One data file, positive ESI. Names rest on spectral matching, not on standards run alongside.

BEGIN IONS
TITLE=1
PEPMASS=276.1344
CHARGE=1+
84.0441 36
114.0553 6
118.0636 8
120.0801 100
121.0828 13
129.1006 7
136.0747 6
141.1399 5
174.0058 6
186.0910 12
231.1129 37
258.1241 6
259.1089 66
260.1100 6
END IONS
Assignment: The ion is C14H18N3O3+. Likely class: Carboxylic acids and derivatives. Confidence 1.00. It comes off at 71 s.
Peaks: 84.0441: C4H6NO+ (C10H12N2O2 lost) | 114.0553: C5H8NO2+ (C9H10N2O lost) | 118.0636: C8H8N+ (C6H10N2O3 lost) | 120.0801: C8H10N+ (C6H8N2O3 lost) | 136.0747: C8H10NO+ (C6H8N2O2 lost) | 186.0910: C12H12NO+ (C2H6N2O2 lost) | 231.1129: C13H15N2O2+ (CH3NO lost) | 258.1241: C14H16N3O2+ (H2O lost) | 259.1089: C14H15N2O3+ (NH3 lost)
Ranked candidates for C14H17N3O3 [M+H]+: Cyclo(S-Phe-S-Gln), NC(=O)CCC1NC(=O)C(Cc2ccccc2)NC1=O (0.30) | other (0.70)

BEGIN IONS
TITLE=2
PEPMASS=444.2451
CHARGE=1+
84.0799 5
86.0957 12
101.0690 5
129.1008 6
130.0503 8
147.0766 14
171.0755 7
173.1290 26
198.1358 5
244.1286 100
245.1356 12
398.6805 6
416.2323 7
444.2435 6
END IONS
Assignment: C19H34N5O7+; most likely C19H33N5O7 as [M+H]+. No structure assigned. Confidence 0.92. It comes off at 55 s.
Peaks: 84.0799: C5H10N+ | 86.0957: C5H12N+ | 130.0503: C5H8NO3+ | 147.0766: C5H11N2O3+ | 171.0755: C7H11N2O3+ | 173.1290: C8H17N2O2+ | 244.1286: C10H18N3O4+ | 444.2435: precursor
Ranked candidates for C19H33N5O7 [M+H]+: CCC(C)C(NC(=O)C(N)CO)C(=O)N1CCCC1C(=O)NC(CCC(N)=O)C(=O)O (in silico) (0.13) | CC(C)CC(NC(=O)C(N)CO)C(=O)N1CCCC1C(=O)NC(CCC(N)=O)C(=O)O (in silico) (0.06) | other (0.81)

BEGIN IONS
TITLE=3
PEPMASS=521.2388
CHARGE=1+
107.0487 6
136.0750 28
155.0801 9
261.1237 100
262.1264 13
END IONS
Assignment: The ion is C28H33N4O6+. Likely class: Carboxylic acids and derivatives. Confidence 1.00. It comes off at 89 s.
Peaks: 107.0487: C7H7O+ | 136.0750: C8H10NO+ | 155.0801: C7H11N2O2+ | 261.1237: C14H17N2O3+

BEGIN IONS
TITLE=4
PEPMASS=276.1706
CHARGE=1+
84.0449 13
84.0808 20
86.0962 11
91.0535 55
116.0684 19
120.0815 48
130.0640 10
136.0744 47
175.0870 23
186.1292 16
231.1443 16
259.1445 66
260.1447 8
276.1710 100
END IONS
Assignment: The ion is C15H22N3O2+. Likely class: Carboxylic acids and derivatives. Confidence 1.00. It comes off at 39 s.
Peaks: 84.0449: C4H6NO+ (C11H16N2O lost) | 84.0808: C5H10N+ (C10H12N2O2 lost) | 86.0962: C5H12N+ (C10H10N2O2 lost) | 91.0535: C7H7+ (C8H15N3O2 lost) | 120.0815: C8H10N+ (C7H12N2O2 lost) | 130.0640: C9H8N+ (C6H14N2O2 lost) | 136.0744: C8H10NO+ (C7H12N2O lost) | 175.0870: C10H11N2O+ (C5H11NO lost) | 259.1445: C15H19N2O2+ (NH3 lost) | 276.1710: precursor
Ranked candidates for C15H21N3O2 [M+H]+: 3-(4-aminobutyl)-6-benzylpiperazine-2,5-dione, NCCCCC1NC(=O)C(Cc2ccccc2)NC1=O (0.41) | other (0.59)

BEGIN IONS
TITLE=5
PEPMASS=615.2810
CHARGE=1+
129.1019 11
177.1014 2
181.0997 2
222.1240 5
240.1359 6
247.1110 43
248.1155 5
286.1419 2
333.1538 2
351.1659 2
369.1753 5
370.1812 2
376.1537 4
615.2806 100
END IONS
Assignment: C26H43N6O9S+; most likely C26H42N6O9S as [M+H]+. No structure assigned. Likely class: Polypeptides. Confidence 0.91. It comes off at 86 s.
Peaks: 129.1019: C6H13N2O+ | 177.1014: C10H13N2O+ | 222.1240: C11H16N3O2+ | 369.1753: C16H25N4O6+ | 615.2806: precursor
Ranked candidates for C26H42N6O9S [M+H]+: CSCCC(NC(=O)C1CCCN1C(=O)C(CCC(=O)O)NC(=O)C(CCCCN)NC(=O)C1CCC(=O)N1)C(=O)O (in silico) (0.21) | other (0.79)

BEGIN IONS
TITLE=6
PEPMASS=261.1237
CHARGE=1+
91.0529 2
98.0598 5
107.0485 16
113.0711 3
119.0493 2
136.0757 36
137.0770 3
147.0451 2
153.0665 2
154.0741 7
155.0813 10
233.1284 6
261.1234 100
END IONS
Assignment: Level 3: C14H16N2O3 | [M+H]+ | cyclo(tyrosyl-prolyl) or isomer | O=C1C(Cc2ccc(O)cc2)N=C(O)C2CCCN12. Class: Carboxylic acids and derivatives. It comes off at 91 s.
Peaks: 91.0529: C7H7+ (C7H10N2O3 lost) | 98.0598: C5H8NO+ (C9H9NO2 lost) | 107.0485: C7H7O+ (C7H10N2O2 lost) | 113.0711: C5H9N2O+ (C9H8O2 lost) | 119.0493: C8H7O+ (C6H10N2O2 lost) | 136.0757: C8H10NO+ (C6H7NO2 lost) | 153.0665: C7H9N2O2+ (C7H8O lost) | 154.0741: C7H10N2O2+• | 155.0813: C7H11N2O2+ (C7H6O lost) | 233.1284: C13H17N2O2+ (CO lost) | 261.1234: precursor

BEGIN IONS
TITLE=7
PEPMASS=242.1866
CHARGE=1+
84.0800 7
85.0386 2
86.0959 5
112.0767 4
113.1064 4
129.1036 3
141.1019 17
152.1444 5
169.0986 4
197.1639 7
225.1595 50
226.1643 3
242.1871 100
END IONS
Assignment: C12H24N3O2+; most likely C12H23N3O2 as [M+H]+. No structure assigned. Confidence 0.73. It comes off at 35 s.
Peaks: 84.0800: C5H10N+ (C7H14N2O2 lost) | 85.0386: C3H5N2O+ (C9H19NO lost) | 86.0959: C5H12N+ (C7H12N2O2 lost) | 113.1064: C6H13N2+ (C6H11NO2 lost) | 141.1019: C7H13N2O+ (C5H11NO lost) | 197.1639: C11H21N2O+ (CH3NO lost) | 225.1595: C12H21N2O2+ (NH3 lost) | 242.1871: precursor
Ranked candidates for C12H23N3O2 [M+H]+: 3-(4-aminobutyl)-6-(2-methylpropyl)piperazine-2,5-dione, CC(C)CC1NC(=O)C(CCCCN)NC1=O (0.40) | 3-(4-aminobutyl)-6-[(2S)-butan-2-yl]piperazine-2,5-dione, CCC(C)C1NC(=O)C(CCCCN)NC1=O (in silico) (0.10) | other (0.50)

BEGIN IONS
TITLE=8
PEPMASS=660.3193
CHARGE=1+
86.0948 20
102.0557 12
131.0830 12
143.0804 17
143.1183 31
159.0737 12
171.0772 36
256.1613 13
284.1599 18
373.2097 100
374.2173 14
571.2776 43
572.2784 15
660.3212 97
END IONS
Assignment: C27H46N7O12+; most likely C27H45N7O12 as [M+H]+. No structure assigned. Confidence 0.92. It comes off at 75 s.
Peaks: 102.0557: C4H8NO2+ | 143.0804: C6H11N2O2+ | 143.1183: C7H15N2O+ | 171.0772: C7H11N2O3+ | 256.1613: C7H22N5O5+ | 660.3212: precursor

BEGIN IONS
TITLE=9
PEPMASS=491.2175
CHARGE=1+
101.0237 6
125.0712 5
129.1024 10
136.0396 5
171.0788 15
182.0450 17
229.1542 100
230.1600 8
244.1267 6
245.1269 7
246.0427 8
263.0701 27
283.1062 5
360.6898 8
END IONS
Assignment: C20H35N4O8S+; most likely C20H34N4O8S as [M+H]+. No structure assigned. Likely class: Polypeptides. Confidence 0.93. It comes off at 84 s.
Peaks: 101.0237: C4H5O3+ | 125.0712: C6H9N2O+ | 129.1024: C6H13N2O+ | 136.0396: C7H6NO2+ | 182.0450: C8H8NO4+ | 229.1542: C11H21N2O3+ | 245.1269: C14H17N2O2+ | 246.0427: C9H12NO5S+ | 283.1062: C8H19N4O5S+

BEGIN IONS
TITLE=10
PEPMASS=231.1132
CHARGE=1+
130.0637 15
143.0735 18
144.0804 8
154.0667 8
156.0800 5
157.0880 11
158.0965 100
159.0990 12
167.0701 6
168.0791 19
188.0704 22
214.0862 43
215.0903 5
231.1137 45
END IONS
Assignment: Tetrahydroharman-3-carboxylic acid, C13H14N2O2, [M+H]+, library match (level 2). SMILES CC1NC(C(=O)O)Cc2c1[nH]c1ccccc21. Compound class: Harmala alkaloids. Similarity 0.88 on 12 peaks. It comes off at 98 s.
Peaks: 130.0637: C9H8N+ indolylmethyl (quinolinium) | 143.0735: C10H9N+• | 144.0804: C10H10N+ (C3H5NO2 lost) | 157.0880: C11H11N+• | 158.0965: C11H12N+ (C2H3NO2 lost) | 168.0791: C12H10N+ (CH5NO2 lost) | 188.0704: C11H10NO2+ (C2H5N lost) | 214.0862: C13H12NO2+ (NH3 lost) | 231.1137: precursor

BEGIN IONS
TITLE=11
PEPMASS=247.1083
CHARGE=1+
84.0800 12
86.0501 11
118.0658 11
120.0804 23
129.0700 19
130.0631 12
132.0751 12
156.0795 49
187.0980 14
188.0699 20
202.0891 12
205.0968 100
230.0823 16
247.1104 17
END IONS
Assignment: C13H15N2O3+; most likely C13H14N2O3 as [M+H]+. No structure assigned. Confidence 0.85. It comes off at 78 s.
Peaks: 84.0800: C5H10N+ (C8H5NO3 lost) | 118.0658: C8H8N+ (C5H7NO3 lost) | 120.0804: C8H10N+ (C5H5NO3 lost) | 129.0700: C10H9+ (C3H6N2O3 lost) | 156.0795: C11H10N+ (C2H5NO3 lost) | 187.0980: C12H13NO+• | 188.0699: C11H10NO2+ (C2H5NO lost) | 205.0968: C11H13N2O2+ (C2H2O lost)
Ranked candidates for C13H14N2O3 [M+H]+: N-Acetyltryptophan, CC(=O)NC(Cc1c[nH]c2ccccc12)C(=O)O (0.16) | other (0.84)

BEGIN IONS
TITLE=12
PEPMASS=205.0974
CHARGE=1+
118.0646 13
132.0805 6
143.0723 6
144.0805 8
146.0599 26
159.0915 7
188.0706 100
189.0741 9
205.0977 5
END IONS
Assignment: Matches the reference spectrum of Tryptophan. Formula C11H12N2O2, ion [M+H]+, structure NC(Cc1c[nH]c2ccccc12)C(=O)O. Ambiguous: O=C(O)CNCc1c[nH]c2ccccc12 fits too. Class: Organoheterocyclic compounds / Indoles and derivatives. It comes off at 49 s.
Peaks: 118.0646: C8H8N+ (C3H5NO2 lost) | 132.0805: C9H10N+ (C2H3NO2 lost) | 144.0805: C10H10N+ (CH3NO2 lost) | 146.0599: C9H8NO+ (C2H5NO lost) | 159.0915: C10H11N2+ (CH2O2 lost) | 188.0706: C11H10NO2+ (NH3 lost) | 205.0977: precursor

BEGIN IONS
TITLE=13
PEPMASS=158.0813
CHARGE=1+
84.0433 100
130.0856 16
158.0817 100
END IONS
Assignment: C7H12NO3+; most likely C7H11NO3 as [M+H]+. No structure assigned. Confidence 0.99. It comes off at 62 s.
Peaks: 84.0433: C4H6NO+ (C3H6O2 lost) | 130.0856: C6H12NO2+ (CO lost) | 158.0817: precursor
Ranked candidates for C7H11NO3 [M+H]+: ethyl (2R)-5-hydroxy-3,4-dihydro-2H-pyrrole-2-carboxylate, CCOC(=O)C1CCC(=O)N1 (0.28) | other (0.72)

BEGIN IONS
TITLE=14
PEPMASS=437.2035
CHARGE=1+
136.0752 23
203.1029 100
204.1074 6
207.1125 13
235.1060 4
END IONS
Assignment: C20H29N4O7+; most likely C20H28N4O7 as [M+H]+. No structure assigned. Likely class: Polypeptides. Confidence 0.95. It comes off at 35 s.
Peaks: 136.0752: C8H10NO+ | 203.1029: C8H15N2O4+ | 207.1125: C11H15N2O2+ | 235.1060: C12H15N2O3+
Ranked candidates for C20H28N4O7 [M+H]+: CC(N)C(=O)NC(Cc1ccc(O)cc1)C(=O)N1CCCC1C(=O)NC(CO)C(=O)O (in silico) (0.21) | other (0.79)

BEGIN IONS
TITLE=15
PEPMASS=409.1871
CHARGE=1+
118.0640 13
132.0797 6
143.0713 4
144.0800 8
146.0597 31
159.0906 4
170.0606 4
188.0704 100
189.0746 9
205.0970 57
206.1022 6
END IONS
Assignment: The ion is C22H25N4O4+. Likely class: Indoles and derivatives. Confidence 0.99. It comes off at 50 s.
Peaks: 118.0640: C8H8N+ | 132.0797: C9H10N+ | 144.0800: C10H10N+ | 146.0597: C9H8NO+ | 159.0906: C10H11N2+ | 170.0606: C11H8NO+ | 188.0704: C11H10NO2+ | 205.0970: C11H13N2O2+

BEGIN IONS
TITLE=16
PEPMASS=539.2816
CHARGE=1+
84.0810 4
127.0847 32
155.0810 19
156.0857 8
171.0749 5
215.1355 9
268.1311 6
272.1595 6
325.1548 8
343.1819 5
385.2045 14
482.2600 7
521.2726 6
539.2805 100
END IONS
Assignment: C24H39N6O8+; most likely C24H38N6O8 as [M+H]+. No structure assigned. Likely class: Polypeptides. Confidence 0.92. It comes off at 76 s.
Peaks: 84.0810: C5H10N+ | 155.0810: C7H11N2O2+ | 272.1595: C12H22N3O4+ | 482.2600: C22H36N5O7+ (C2H3NO lost) | 521.2726: C24H37N6O7+ (H2O lost) | 539.2805: precursor
Ranked candidates for C24H38N6O8 [M+H]+: CC(C)C(NC(=O)C1CCCN1C(=O)CNC(=O)C1CC(O)CN1C(=O)C1CCCN1C(=O)CN)C(=O)O (in silico) (0.20) | other (0.80)

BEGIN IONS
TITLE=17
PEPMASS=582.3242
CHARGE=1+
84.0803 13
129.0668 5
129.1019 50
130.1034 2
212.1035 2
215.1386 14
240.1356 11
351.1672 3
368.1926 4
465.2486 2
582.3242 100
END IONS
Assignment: C26H44N7O8+; most likely C26H43N7O8 as [M+H]+. No structure assigned. Likely class: Polypeptides. Confidence 0.98. It comes off at 44 s.
Peaks: 84.0803: C5H10N+ | 129.1019: C6H13N2O+ | 215.1386: C10H19N2O3+ | 351.1672: C16H23N4O5+ | 368.1926: C16H26N5O5+ | 582.3242: precursor

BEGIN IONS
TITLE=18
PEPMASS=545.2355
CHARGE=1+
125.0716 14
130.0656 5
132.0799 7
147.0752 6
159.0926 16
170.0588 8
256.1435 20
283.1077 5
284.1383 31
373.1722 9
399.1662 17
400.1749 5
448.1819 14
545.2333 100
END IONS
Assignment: C25H33N6O8+; most likely C25H32N6O8 as [M+H]+. No structure assigned. Confidence 0.96. It comes off at 79 s.
Peaks: 125.0716: C6H9N2O+ | 130.0656: C9H8N+ | 132.0799: C9H10N+ | 147.0752: C5H11N2O3+ | 170.0588: C11H8NO+ | 256.1435: C15H18N3O+ | 283.1077: C16H15N2O3+ | 284.1383: C16H18N3O2+ | 399.1662: C20H23N4O5+ (C5H10N2O3 lost) | 448.1819: C20H26N5O7+ (C5H7NO lost) | 545.2333: precursor
Ranked candidates for C25H32N6O8 [M+H]+: NC(=O)CCC(NC(=O)C(CC(=O)O)NC(=O)C(Cc1c[nH]c2ccccc12)NC(=O)C1CCCN1)C(=O)O (in silico) (0.21) | other (0.79)

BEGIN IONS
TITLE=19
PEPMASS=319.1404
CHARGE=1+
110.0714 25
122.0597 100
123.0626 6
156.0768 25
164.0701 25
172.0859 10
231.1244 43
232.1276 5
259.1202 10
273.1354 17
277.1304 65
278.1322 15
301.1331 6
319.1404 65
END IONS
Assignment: C15H19N4O4+; most likely C15H18N4O4 as [M+H]+. No structure assigned. Likely class: Carboxylic acids and derivatives. Confidence 0.90. It comes off at 75 s.
Peaks: 110.0714: C5H8N3+ | 122.0597: C7H8NO+ (C8H11N3O3 lost) | 156.0768: C6H10N3O2+ (C9H9NO2 lost) | 164.0701: C9H10NO2+ (C6H9N3O2 lost) | 172.0859: C10H10N3+ (C5H9NO4 lost) | 231.1244: C12H15N4O+ (C3H4O3 lost) | 273.1354: C14H17N4O2+ (CH2O2 lost) | 319.1404: precursor
Ranked candidates for C15H18N4O4 [M+H]+: CC(=O)c1cccn1CCC(=O)NC(Cc1cnc[nH]1)C(=O)O (in silico) (0.17) | other (0.83)

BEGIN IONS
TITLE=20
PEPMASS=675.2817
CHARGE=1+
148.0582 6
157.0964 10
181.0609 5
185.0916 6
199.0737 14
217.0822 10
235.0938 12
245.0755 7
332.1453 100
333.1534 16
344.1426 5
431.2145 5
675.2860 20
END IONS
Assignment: C27H43N6O14+; most likely C27H42N6O14 as [M+H]+. No structure assigned. Likely class: Polypeptides. Confidence 0.95. It comes off at 67 s.
Peaks: 157.0964: C7H13N2O2+ | 181.0609: C8H9N2O3+ | 185.0916: C8H13N2O3+ | 235.0938: C9H11N6O2+ | 332.1453: C13H22N3O7+ | 675.2860: precursor

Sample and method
Species named by the depositors: Homo sapiens
MS platform: maXis
Sample metadata: method: C18 reverse phase, positive ESI, maXis Impact HD; extract: SPE, 100% methanol elution; medium: reinforced clostridial medium; setting: anaerobic; material: culture supernatant; strain: Clostridium perfringens WAL-14572
Project: HMP cultures full set
Accession: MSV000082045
